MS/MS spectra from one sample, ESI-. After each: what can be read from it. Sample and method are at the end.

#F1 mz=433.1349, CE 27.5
dominant [over 70%] at m/z 137.024 [C7H5O3-], 433.135 [C18H25O12- precursor].
major [30 to 70%] at m/z 93.035 [C6H5O-].
minor [10 to 30%] at m/z 59.014 [C2H3O2-], 179.035 [C9H7O4-], 239.056 [C11H11O6-].
trace [up to 10%] at m/z 61.988, 71.014 [C3H3O2-], 73.029, 85.029, 89.024 [C3H5O3-], 101.024 [C4H5O3-], 108.022, 109.030, 113.024, 119.035, 124.017, 125.024 [C6H5O3-], 135.045, 136.017, 138.028, 139.040, 149.024, 151.040, 151.061 [C5H11O5-], 153.019, 161.024 [C9H5O3-], 168.006, 180.038, 209.046, 215.002, 281.066 [C13H13O7-], 299.076, 299.991, 300.999, 313.072.
Identity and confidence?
Ion C18H25O12-, likely [M-H]- of C18H26O12; structure open.
Ranked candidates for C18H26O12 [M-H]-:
O=C(OCC1OC(OCC(O)C(O)C(O)CO)C(O)C(O)C1O)c1ccc(O)cc1: 0.07
O=C(OCC1OC(OCC(O)(CO)C(O)CO)C(O)C(O)C1O)c1ccc(O)cc1 (in silico): 0.04
none of these: 0.89

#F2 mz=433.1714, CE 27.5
dominant [over 70%] at m/z 59.014 [C2H3O2-].
trace [up to 10%] at m/z 71.014, 181.051 [C9H9O4-], 196.074, 211.097 [C11H15O4-], 299.992, 301.000.
What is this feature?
Ion formula C19H29O11-; adduct and structure open.

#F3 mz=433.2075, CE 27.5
dominant [over 70%] at m/z 59.014 [C2H3O2-].
trace [up to 10%] at m/z 299.992, 300.999.
Best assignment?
Ion formula C20H33O10-; adduct and structure open.

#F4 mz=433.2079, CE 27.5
dominant [over 70%] at m/z 165.128 [C11H17O-], 433.207 [C20H33O10- precursor].
major [30 to 70%] at m/z 183.139 [C11H19O2-].
minor [10 to 30%] at m/z 59.014 [C2H3O2-], 71.014 [C3H3O2-], 101.024 [C4H5O3-], 111.082 [C7H11O-], 209.118 [C12H17O3-], 223.082 [C8H15O7-], 299.991, 300.999.
trace [up to 10%] at m/z 57.034 [C3H5O-], 69.035, 73.030 [C3H5O2-], 83.014 [C4H3O2-], 83.050, 85.030 [C4H5O2-], 87.009, 89.024, 95.013, 97.066, 99.009, 113.025 [C5H5O3-], 153.092, 159.030, 161.046 [C6H9O5-], 166.132, 181.123, 184.142, 191.108, 214.230, 227.128 [C12H19O4-], 244.783, 300.025, 301.033, 419.138.
What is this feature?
Ion C20H33O10-, likely [M-H]- of C20H34O10; structure open.

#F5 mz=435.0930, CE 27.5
dominant [over 70%] at m/z 109.030 [C6H5O2-], 137.024 [C7H5O3-], 153.019 [C7H5O4-], 341.066 [C18H13O7- (C2H6O4 lost)], 435.095 [C20H19O11- precursor].
major [30 to 70%] at m/z 93.035 [C6H5O-], 125.024 [C6H5O3-], 169.014 [C7H5O5-], 189.019, 217.014.
minor [10 to 30%] at m/z 59.014 [C2H3O2-], 123.045 [C7H7O2-], 151.004, 152.012 [C7H4O4-•], 177.019 [C9H5O4-], 190.027 [C10H6O4-•], 219.030 [C11H7O5-], 315.072 [C13H15O9-].
trace [up to 10%] at m/z 57.034, 83.014 [C4H3O2-], 108.022, 121.029, 138.028, 145.029 [C9H5O2-], 147.045 [C9H7O2-], 151.040 [C8H7O3-], 191.035 [C10H7O4-], 203.034 [C11H7O4-], 216.007, 231.030 [C12H7O5-], 241.050, 271.060, 289.071, 297.060, 311.055, 342.069.
Best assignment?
Ion C20H19O11-; neutral C20H20O11, RDBE 11; structure open.

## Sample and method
Organism listed for the study: Rosa multiflora
Mass spectrometer: Q Exactive
Dataset: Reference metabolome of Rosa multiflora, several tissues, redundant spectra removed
